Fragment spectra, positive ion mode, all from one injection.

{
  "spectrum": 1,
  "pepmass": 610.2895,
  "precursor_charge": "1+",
  "ms2": [[70.065,42,"C4H8N+"],[72.081,18,"C4H10N+"],[84.044,9,"C4H6NO+"],[84.081,70,"C5H10N+"],[86.097,35,"C5H12N+"],[110.071,10,"C5H8N3+"],[116.071,39,"C5H10NO2+"],[120.081,12,"C8H10N+"],[128.070,8,"C6H10NO2+"],[129.102,100,"C6H13N2O+"],[136.076,8,"C8H10NO+"],[257.089,24],[269.129,14,"C16H17N2O2+"],[311.138,12,"C18H19N2O3+"],[339.134,12,"C19H19N2O4+"],[467.229,8,"C25H31N4O5+"],[495.224,13,"C26H31N4O6+"],[610.289,11,"C31H40N5O8+ precursor"]]
}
Likely formula C31H39N5O8 ([M+H]+, ion C31H40N5O8+). Class: Carboxylic acids and derivatives. Eluted at 2.4 min.

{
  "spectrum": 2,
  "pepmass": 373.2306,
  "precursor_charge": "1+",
  "ms2": [[70.065,22,"C4H8N+"],[72.081,22,"C4H10N+"],[82.065,16,"C5H8N+"],[84.081,85,"C5H10N+"],[86.097,100,"C5H12N+"],[116.071,20,"C5H10NO2+"],[120.081,10,"C8H10N+"],[129.102,11,"C6H13N2O+"],[130.086,27,"C6H12NO2+"],[132.102,10,"C6H14NO2+"],[140.068,61],[147.113,12,"C6H15N2O2+"],[215.140,11,"C10H19N2O3+"],[243.134,15,"C11H19N2O4+"],[309.217,17,"C17H29N2O3+ (loss of CH2O2 + H2O)"],[327.228,9,"C17H31N2O4+ (loss of CH2O2)"],[355.223,30,"C18H31N2O5+ (loss of H2O)"],[373.233,15,"C18H33N2O6+ precursor"]]
}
Likely formula C18H32N2O6 ([M+H]+, ion C18H33N2O6+). Class: Carboxylic acids and derivatives. Eluted at 2.4 min.

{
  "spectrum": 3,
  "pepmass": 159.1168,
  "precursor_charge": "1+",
  "ms2": [[55.935,2],[97.008,2],[105.070,5,"C8H9+ (loss of C4H6)"],[106.992,2],[113.964,1],[117.070,4,"C9H9+ (loss of C3H6)"],[119.085,7,"C9H11+ (loss of C3H4)"],[125.002,5],[128.951,2],[129.070,3,"C10H9+ (loss of C2H6)"],[130.078,1],[131.085,11,"C10H11+ (loss of C2H4)"],[144.093,21,"C11H12+•"],[145.097,3],[146.961,1],[149.072,2],[157.101,3],[159.117,100,"C12H15+ precursor"]]
}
Ion formula C12H15+; adduct and structure open. Eluted at 2.5 min.

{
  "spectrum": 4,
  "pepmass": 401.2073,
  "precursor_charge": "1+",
  "ms2": [[72.081,98,"C4H10N+"],[73.084,4],[86.096,9,"C5H12N+"],[107.049,29,"C7H7O+"],[123.044,26,"C7H7O2+"],[149.060,11,"C9H9O2+"],[165.055,21,"C9H9O3+"],[219.149,5,"C13H19N2O+"],[220.133,100,"C13H18NO2+"],[221.137,15],[235.144,5,"C13H19N2O2+"],[236.128,93,"C13H18NO3+"],[237.132,14],[237.160,69,"C13H21N2O2+"],[238.163,11],[253.154,68,"C13H21N2O3+"],[254.158,10],[401.208,44,"C22H29N2O5+ precursor"]]
}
Likely formula C22H28N2O5 ([M+H]+, ion C22H29N2O5+). Class: Phenols. Eluted at 2.5 min.
Candidates for C22H28N2O5 [M+H]+, with the chance of each: O=C(CCc1ccc(O)cc1)NCCCCNC(=O)CCc1ccc(O)c(O)c1 (in silico) 21%; not listed 79%

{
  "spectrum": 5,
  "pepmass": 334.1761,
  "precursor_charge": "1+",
  "ms2": [[70.065,9,"C4H8N+"],[81.070,6,"C6H9+"],[84.081,14,"C5H10N+"],[86.096,10,"C5H12N+"],[95.086,5,"C7H11+"],[107.049,14,"C7H7O+"],[116.071,6,"C5H10NO2+"],[120.081,6,"C8H10N+"],[123.044,6,"C7H7O2+"],[130.086,5,"C6H12NO2+"],[137.046,6],[149.060,27,"C9H9O2+"],[274.155,47,"C15H20N3O2+ (loss of C2H4O2)"],[275.158,8],[285.122,9,"C16H17N2O3+ (loss of CH7NO)"],[316.165,64,"C17H22N3O3+ (loss of H2O)"],[317.169,13],[334.175,100,"C17H24N3O4+ precursor"]]
}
Likely formula C17H23N3O4 ([M+H]+, ion C17H24N3O4+). Eluted at 2.5 min.

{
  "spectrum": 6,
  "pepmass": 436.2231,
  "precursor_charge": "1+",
  "ms2": [[70.065,22,"C4H8N+"],[72.081,27,"C4H10N+"],[74.060,16,"C3H8NO+"],[84.081,20,"C5H10N+"],[86.096,48,"C5H12N+"],[116.071,12,"C5H10NO2+"],[120.081,11,"C8H10N+"],[143.118,10,"C7H15N2O+"],[166.087,15,"C9H12NO2+"],[185.165,9,"C10H21N2O+"],[265.086,14,"C17H13O3+"],[291.063,17,"C16H9N3O3+•"],[324.189,11],[348.123,61,"C21H18NO4+ (loss of C4H12N2)"],[349.126,16],[419.195,31,"C25H27N2O4+ (loss of NH3)"],[420.198,10],[436.223,100,"C25H30N3O4+ precursor"]]
}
Likely formula C25H29N3O4 ([M+H]+, ion C25H30N3O4+). Eluted at 2.5 min.
Candidates for C25H29N3O4 [M+H]+, with the chance of each: Cadabicine, O=C1C=Cc2ccc(O)c(c2)Oc2ccc(cc2)C=CC(=O)NCCCNCCCCN1 22%; O=C1C=Cc2ccc(cc2)Oc2cc(ccc2O)C=CC(=O)NCCCNCCCCN1 (in silico) 6%; not listed 72%

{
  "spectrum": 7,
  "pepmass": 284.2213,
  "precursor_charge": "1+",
  "ms2": [[70.065,12,"C4H8N+"],[84.081,5,"C5H10N+"],[86.096,3,"C5H12N+"],[95.086,4,"C7H11+"],[107.049,7,"C7H7O+"],[121.065,8,"C8H9O+"],[123.044,11,"C7H7O2+"],[133.064,3,"C9H9O+"],[149.060,6,"C9H9O2+"],[159.080,4],[168.102,3,"C9H14NO2+"],[191.106,4],[192.138,3],[210.149,5,"C12H20NO2+ (loss of C4H10O)"],[248.201,5,"C16H26NO+ (loss of 2 H2O)"],[266.211,13,"C16H28NO2+ (loss of H2O)"],[267.159,9],[284.221,100,"C16H30NO3+ precursor"]]
}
Ion formula C16H30NO3+; adduct and structure open. Eluted at 2.6 min.

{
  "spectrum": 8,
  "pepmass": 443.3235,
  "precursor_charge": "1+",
  "ms2": [[70.065,17,"C4H8N+"],[72.081,81,"C4H10N+"],[84.081,16,"C5H10N+"],[86.096,100,"C5H12N+"],[95.049,41,"C6H7O+"],[116.070,14,"C5H10NO2+"],[118.086,10,"C5H12NO2+"],[120.081,16,"C8H10N+"],[136.076,13,"C8H10NO+"],[171.149,10,"C9H19N2O+"],[180.101,10,"C10H14NO2+"],[185.165,57,"C10H21N2O+"],[199.144,9,"C10H19N2O2+"],[213.160,53,"C11H21N2O2+"],[231.170,43,"C11H23N2O3+"],[299.137,10],[312.227,9,"C16H30N3O3+"],[317.150,10]]
}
Likely formula C22H42N4O5 ([M+H]+, ion C22H43N4O5+). Class: Polypeptides. Eluted at 2.7 min.

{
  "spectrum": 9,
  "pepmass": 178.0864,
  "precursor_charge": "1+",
  "ms2": [[58.066,36,"C3H8N+"],[59.074,3],[68.050,3],[80.050,9,"C5H6N+ (loss of C5H6O2)"],[83.049,6,"C5H7O+ (loss of C5H5NO)"],[91.054,20,"C7H7+ (loss of C3H5NO2)"],[106.065,38,"C7H8N+ (loss of C3H4O2)"],[108.044,8,"C6H6NO+ (loss of C4H6O)"],[119.049,81,"C8H7O+ (loss of C2H5NO)"],[120.052,7],[122.096,16,"C8H12N+ (loss of C2O2)"],[131.069,3],[132.081,9,"C9H10N+ (loss of CH2O2)"],[133.101,4],[145.028,3],[150.091,100,"C9H12NO+ (loss of CO)"],[151.095,11],[178.086,58,"C10H12NO2+ precursor"]]
}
Ion formula C10H12NO2+; adduct and structure open. Eluted at 2.7 min.

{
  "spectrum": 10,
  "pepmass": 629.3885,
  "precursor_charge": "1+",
  "ms2": [[70.065,12,"C4H8N+"],[72.081,25,"C4H10N+"],[84.081,7,"C5H10N+"],[86.097,100,"C5H12N+"],[116.070,7,"C5H10NO2+"],[120.081,5,"C8H10N+"],[129.102,12,"C6H13N2O+"],[157.097,11,"C7H13N2O2+"],[184.074,10],[185.165,9,"C10H21N2O+"],[201.124,10,"C9H17N2O3+"],[213.160,6,"C11H21N2O2+"],[225.160,6,"C12H21N2O2+"],[229.118,13,"C10H17N2O4+"],[243.134,10],[270.181,34,"C13H24N3O3+"],[271.183,5],[369.250,7]]
}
Likely formula C29H52N6O9 ([M+H]+, ion C29H53N6O9+). Eluted at 2.9 min.

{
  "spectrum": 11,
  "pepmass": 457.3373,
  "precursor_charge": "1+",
  "ms2": [[69.070,3],[70.065,3],[72.081,11,"C4H10N+"],[84.081,4],[86.097,100,"C5H12N+"],[87.100,5],[130.086,2],[185.165,38,"C10H21N2O+"],[186.169,4],[213.160,33,"C11H21N2O2+"],[214.163,4],[245.186,28,"C12H25N2O3+"],[246.189,4],[293.210,2],[326.244,4]]
}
Likely formula C23H44N4O5 ([M+H]+, ion C23H45N4O5+). Eluted at 2.9 min.

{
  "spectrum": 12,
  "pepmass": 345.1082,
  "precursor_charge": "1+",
  "ms2": [[80.050,12,"C5H6N+"],[81.070,15,"C6H9+"],[85.065,8,"C5H9O+"],[86.096,10],[95.086,12,"C7H11+"],[99.080,8,"C6H11O+"],[109.101,10],[120.081,35,"C8H10N+"],[122.023,12,"C6H4NO2+"],[152.034,100,"C7H6NO3+"],[180.029,55,"C8H6NO4+"],[227.118,19,"C14H15N2O+"],[253.097,25,"C15H13N2O2+ (loss of C2H4O4)"],[281.092,13,"C16H13N2O3+ (loss of CH2O2 + H2O)"],[291.195,8],[299.103,9,"C16H15N2O4+ (loss of CH2O2)"],[309.086,8,"C17H13N2O4+ (loss of 2 H2O)"],[327.097,20,"C17H15N2O5+ (loss of H2O)"]]
}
Likely formula C17H16N2O6 ([M+H]+, ion C17H17N2O6+). Class: Carboxylic acids and derivatives. Eluted at 3.0 min.
Candidates for C17H16N2O6 [M+H]+, with the chance of each: O=Cc1ccc(C(=O)O)n1CC(=O)NC(Cc1ccccc1)C(=O)O (in silico) 15%; not listed 85%

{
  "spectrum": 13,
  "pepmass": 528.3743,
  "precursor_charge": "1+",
  "ms2": [[70.065,10,"C4H8N+"],[72.081,52,"C4H10N+"],[84.081,6,"C5H10N+"],[86.096,86,"C5H12N+"],[87.100,5],[116.071,5,"C5H10NO2+"],[150.058,6],[157.134,63,"C8H17N2O+"],[185.128,100,"C9H17N2O2+"],[185.165,37,"C10H21N2O+"],[186.133,8],[213.159,24,"C11H21N2O2+"],[239.175,12,"C13H23N2O2+"],[245.186,20,"C12H25N2O3+"],[284.196,61,"C14H26N3O3+"],[285.200,11],[369.287,5],[397.282,7,"C20H37N4O4+"]]
}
Likely formula C26H49N5O6 ([M+H]+, ion C26H50N5O6+). Class: Carboxylic acids and derivatives. Eluted at 3.0 min.

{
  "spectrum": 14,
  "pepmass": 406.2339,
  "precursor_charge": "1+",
  "ms2": [[70.065,7,"C4H8N+"],[81.070,5,"C6H9+"],[84.045,5,"C4H6NO+"],[84.081,14,"C5H10N+"],[86.096,39,"C5H12N+"],[95.086,6,"C7H11+"],[100.075,10,"C5H10NO+"],[107.085,4,"C8H11+"],[109.101,5,"C8H13+"],[112.112,24,"C7H14N+"],[120.081,4,"C8H10N+"],[126.128,8,"C8H16N+"],[127.086,9,"C6H11N2O+"],[169.133,47,"C9H17N2O+"],[197.129,9,"C10H17N2O2+"],[213.160,100,"C11H21N2O2+"],[214.163,11],[241.155,20,"C12H21N2O3+"]]
}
Likely formula C21H31N3O5 ([M+H]+, ion C21H32N3O5+). Eluted at 3.0 min.

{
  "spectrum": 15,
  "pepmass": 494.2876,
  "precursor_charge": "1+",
  "ms2": [[60.081,3],[70.065,2,"C4H8N+"],[72.081,2],[84.081,4],[86.097,15,"C5H12N+"],[104.107,23,"C5H14NO+"],[125.000,5,"C2H6O4P+"],[184.073,100,"C5H15NO4P+"],[185.077,6],[369.146,2],[476.276,3,"C23H43NO7P+ (loss of H2O)"],[494.280,2]]
}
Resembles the [M+H]+ spectrum of PC 16:0 (m/z 510.3190); the precursor differs by -CH4. So [M+H]+ of C23H44NO8P. Treat the relationship as a lead only. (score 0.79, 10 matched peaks). Eluted at 3.0 min.

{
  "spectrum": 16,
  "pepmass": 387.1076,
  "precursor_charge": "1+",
  "ms2": [[137.060,46,"C8H9O2+"],[149.060,21,"C9H9O2+"],[150.067,22,"C9H10O2+•"],[153.055,20,"C8H9O3+"],[173.060,23,"C11H9O2+"],[193.049,60,"C10H9O4+"],[201.054,100,"C12H9O3+"],[219.064,20,"C12H11O4+"],[233.060,28,"C16H9O2+"],[237.091,27,"C16H13O2+"],[245.044,26,"C13H9O5+"],[265.085,74,"C17H13O3+"],[292.072,25,"C18H12O4+•"],[293.080,66,"C18H13O4+ (loss of C2H6O4)"],[307.096,74,"C19H15O4+ (loss of CH4O4)"],[323.091,48,"C19H15O5+ (loss of CH2O2 + H2O)"],[325.107,71,"C19H17O5+ (loss of CH2O3)"],[351.086,71,"C20H15O6+ (loss of 2 H2O)"]]
}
Ion formula C20H19O8+; adduct and structure open. Eluted at 3.3 min.

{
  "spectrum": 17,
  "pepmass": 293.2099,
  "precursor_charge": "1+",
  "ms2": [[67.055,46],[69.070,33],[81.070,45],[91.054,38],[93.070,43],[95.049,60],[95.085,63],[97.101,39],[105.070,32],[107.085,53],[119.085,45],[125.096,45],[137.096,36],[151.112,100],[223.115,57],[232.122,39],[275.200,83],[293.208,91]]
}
Unknown. Eluted at 3.3 min.

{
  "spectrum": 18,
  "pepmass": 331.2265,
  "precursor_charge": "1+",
  "ms2": [[81.070,41,"C6H9+"],[93.070,32,"C7H9+"],[95.085,35,"C7H11+"],[107.085,33,"C8H11+"],[121.101,37],[133.101,34,"C10H13+"],[135.117,64,"C10H15+"],[147.117,67,"C11H15+"],[161.132,82,"C12H17+"],[175.148,50,"C13H19+"],[195.101,30,"C11H15O3+"],[211.112,51],[256.990,32],[267.174,100,"C19H23O+ (loss of C2H8O2)"],[285.184,43,"C19H25O2+ (loss of C2H6O)"],[299.000,90],[313.214,52,"C21H29O2+ (loss of H2O)"],[331.226,87,"C21H31O3+ precursor"]]
}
Ion formula C21H31O3+; adduct and structure open. Eluted at 3.4 min.

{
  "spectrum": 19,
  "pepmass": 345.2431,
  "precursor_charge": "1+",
  "ms2": [[81.070,27,"C6H9+"],[95.086,28,"C7H11+"],[105.070,21,"C8H9+"],[107.085,26,"C8H11+"],[109.101,20,"C8H13+"],[121.101,31],[131.085,20,"C10H11+"],[133.101,21,"C10H13+"],[135.117,19,"C10H15+"],[147.117,31,"C11H15+"],[159.117,42,"C12H15+"],[161.132,29,"C12H17+"],[173.132,24,"C13H17+"],[253.195,60],[254.200,19],[281.226,20,"C21H29+ (loss of CH2O2 + H2O)"],[327.232,100,"C22H31O2+ (loss of H2O)"],[328.234,29]]
}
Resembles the [M+H-H2O]+ spectrum of Deoxycholic acid (CC(CCC(=O)O)C1CCC2C3CCC4CC(O)CCC4(C)C3CC(O)C12C, m/z 375.2894); the precursor differs by -C2H6. Ion formula C22H33O3+. The formula is firmer than the structure. Eluted at 3.4 min.

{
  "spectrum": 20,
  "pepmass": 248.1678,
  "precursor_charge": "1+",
  "ms2": [[61.011,20,"C2H5S+"],[69.070,26,"C5H9+"],[81.033,9,"C5H5O+"],[81.070,17,"C6H9+"],[93.070,15,"C7H9+"],[95.085,18,"C7H11+"],[97.065,18,"C6H9O+"],[107.085,20,"C8H11+"],[109.028,12],[124.087,76],[127.039,10],[135.117,69,"C10H15+"],[136.120,10],[153.127,89,"C10H17O+ (loss of C2H9NOS)"],[171.138,18,"C10H19O2+ (loss of C2H7NS)"],[204.174,12],[231.141,100,"C12H23O2S+ (loss of NH3)"],[232.145,16]]
}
Ion formula C12H26NO2S+; adduct and structure open. Eluted at 3.5 min.

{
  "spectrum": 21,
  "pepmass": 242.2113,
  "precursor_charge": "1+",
  "ms2": [[81.070,3],[83.086,3],[95.085,3],[123.044,3],[123.117,3],[133.065,3],[182.190,100,"C12H24N+ (loss of C2H4O2)"],[183.194,14],[242.211,91,"C14H28NO2+ precursor"]]
}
Likely formula C14H27NO2 ([M+H]+, ion C14H28NO2+). Eluted at 3.6 min.

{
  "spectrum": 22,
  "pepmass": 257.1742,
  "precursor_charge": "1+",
  "ms2": [[81.070,31,"C6H9+"],[83.086,16,"C6H11+"],[95.086,37,"C7H11+"],[105.070,14,"C8H9+"],[107.086,23,"C8H11+"],[109.065,13,"C7H9O+"],[119.086,17,"C9H11+"],[123.081,14,"C8H11O+"],[133.101,14,"C10H13+"],[151.148,17,"C11H19+"],[161.132,31,"C12H17+ (loss of C2H8O4)"],[175.148,59,"C13H19+ (loss of CH6O4)"],[185.133,74,"C14H17+ (loss of H8O4)"],[193.159,27,"C13H21O+ (loss of CH2O2 + H2O)"],[203.143,37,"C14H19O+ (loss of 3 H2O)"],[221.154,100,"C14H21O2+ (loss of 2 H2O)"],[222.157,17],[257.174,66,"C14H25O4+ precursor"]]
}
Ion formula C14H25O4+; adduct and structure open. Class: Fatty Acyls. Eluted at 3.7 min.

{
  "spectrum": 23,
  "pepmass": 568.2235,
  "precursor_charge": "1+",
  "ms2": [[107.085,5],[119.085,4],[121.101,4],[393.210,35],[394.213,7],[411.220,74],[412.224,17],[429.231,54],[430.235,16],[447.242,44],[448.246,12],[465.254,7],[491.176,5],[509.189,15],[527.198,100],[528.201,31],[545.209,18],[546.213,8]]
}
Not annotated. Eluted at 3.7 min.

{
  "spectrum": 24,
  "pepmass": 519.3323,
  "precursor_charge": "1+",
  "ms2": [[95.085,77,"C7H11+"],[105.070,48,"C8H9+"],[107.086,58,"C8H11+"],[111.044,49],[119.085,58,"C9H11+"],[121.101,60],[133.101,62,"C10H13+"],[145.101,62,"C11H13+"],[147.117,65,"C11H15+"],[159.117,84,"C12H15+"],[173.132,88,"C13H17+"],[175.148,78,"C13H19+"],[187.148,100,"C14H19+"],[215.143,52],[233.154,68],[263.163,48],[483.310,67,"C30H43O5+ (loss of 2 H2O)"],[501.322,71,"C30H45O6+ (loss of H2O)"]]
}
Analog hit: 9-acetyl-17-hydroxy-10,14-dimethyl-20-oxahexacyclo[11.9.0.0<2,10>.0<4,9>.0<14, 19>.0<19,21>]docosane | CC(=O)C12CCCCC1CC1C3CC4OC45CC(O)CCC5(C)C3CCC12C | [M+H]+ | delta +132.0423 | +C5H8O4. So [M+H]+ of C30H46O7. Treat the relationship as a lead only. Eluted at 3.8 min.

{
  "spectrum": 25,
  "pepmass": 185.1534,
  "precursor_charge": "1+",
  "ms2": [[55.055,25,"C4H7+"],[57.070,23,"C4H9+"],[69.070,76,"C5H9+"],[71.086,13,"C5H11+"],[81.070,26,"C6H9+"],[83.086,76,"C6H11+"],[84.960,26],[93.070,43,"C7H9+ (loss of C4H12O2)"],[95.086,20,"C7H11+ (loss of C4H10O2)"],[97.065,27,"C6H9O+ (loss of C5H12O)"],[97.101,14,"C7H13+ (loss of C4H8O2)"],[107.085,35,"C8H11+ (loss of C3H10O2)"],[109.101,19,"C8H13+ (loss of C3H8O2)"],[111.080,23,"C7H11O+ (loss of C4H10O)"],[121.101,30],[126.055,12],[149.132,100,"C11H17+ (loss of 2 H2O)"],[167.143,38,"C11H19O+ (loss of H2O)"]]
}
Ion formula C11H21O2+; adduct and structure open. Eluted at 3.8 min.

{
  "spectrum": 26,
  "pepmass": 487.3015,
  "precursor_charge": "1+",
  "ms2": [[55.055,16,"C4H7+"],[95.086,22,"C7H11+"],[107.086,25,"C8H11+"],[119.085,21,"C9H11+"],[121.101,18],[133.101,20,"C10H13+"],[145.101,20,"C11H13+"],[147.117,16,"C11H15+"],[149.096,100,"C10H13O+"],[159.117,26,"C12H15+"],[161.133,36,"C12H17+"],[173.133,27,"C13H17+"],[185.132,23,"C14H17+"],[187.148,25,"C14H19+"],[233.153,16,"C15H21O2+"],[423.289,20,"C28H39O3+ (loss of CH2O2 + H2O)"],[441.300,24,"C28H41O4+ (loss of CH2O2)"],[469.294,16,"C29H41O5+ (loss of H2O)"]]
}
Ion formula C29H43O6+; adduct and structure open. Eluted at 3.9 min.

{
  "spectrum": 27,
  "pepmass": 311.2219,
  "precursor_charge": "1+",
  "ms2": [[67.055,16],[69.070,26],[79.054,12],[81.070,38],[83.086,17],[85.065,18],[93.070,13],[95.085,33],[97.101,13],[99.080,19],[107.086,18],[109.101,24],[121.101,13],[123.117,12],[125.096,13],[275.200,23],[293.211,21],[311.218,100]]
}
No annotation. Eluted at 4.0 min.

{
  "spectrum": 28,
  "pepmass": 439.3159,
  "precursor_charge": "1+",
  "ms2": [[81.070,70,"C6H9+"],[93.070,40,"C7H9+"],[95.086,100,"C7H11+"],[105.070,48,"C8H9+"],[107.086,77,"C8H11+"],[109.101,57,"C8H13+"],[119.086,64,"C9H11+"],[121.101,51],[133.101,55,"C10H13+"],[145.101,52,"C11H13+"],[147.117,67,"C11H15+"],[159.117,55,"C12H15+"],[161.133,69,"C12H17+"],[173.132,53,"C13H17+"],[175.148,43,"C13H19+"],[187.148,41,"C14H19+"],[201.164,46,"C15H21+"],[245.190,55,"C17H25O+"]]
}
Ion formula C24H43N2O5+; adduct and structure open. This ion alone may not settle the call. Eluted at 4.0 min.

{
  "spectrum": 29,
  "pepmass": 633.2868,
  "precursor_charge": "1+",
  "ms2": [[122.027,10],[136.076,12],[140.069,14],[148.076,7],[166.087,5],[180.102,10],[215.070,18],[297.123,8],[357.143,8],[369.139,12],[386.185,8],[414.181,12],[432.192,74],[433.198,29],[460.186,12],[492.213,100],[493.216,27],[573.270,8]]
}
No confident match or formula. Eluted at 4.1 min.

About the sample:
Source: Mus musculus
Instrument: Q Exactive
Preparation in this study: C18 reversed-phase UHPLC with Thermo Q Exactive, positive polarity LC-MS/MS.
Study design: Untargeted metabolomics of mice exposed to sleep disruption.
Treatment: sleep disruption (group not specified)
Method: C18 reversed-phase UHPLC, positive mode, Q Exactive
Strain: C57BL/6N
Project: ONR MouseStudy
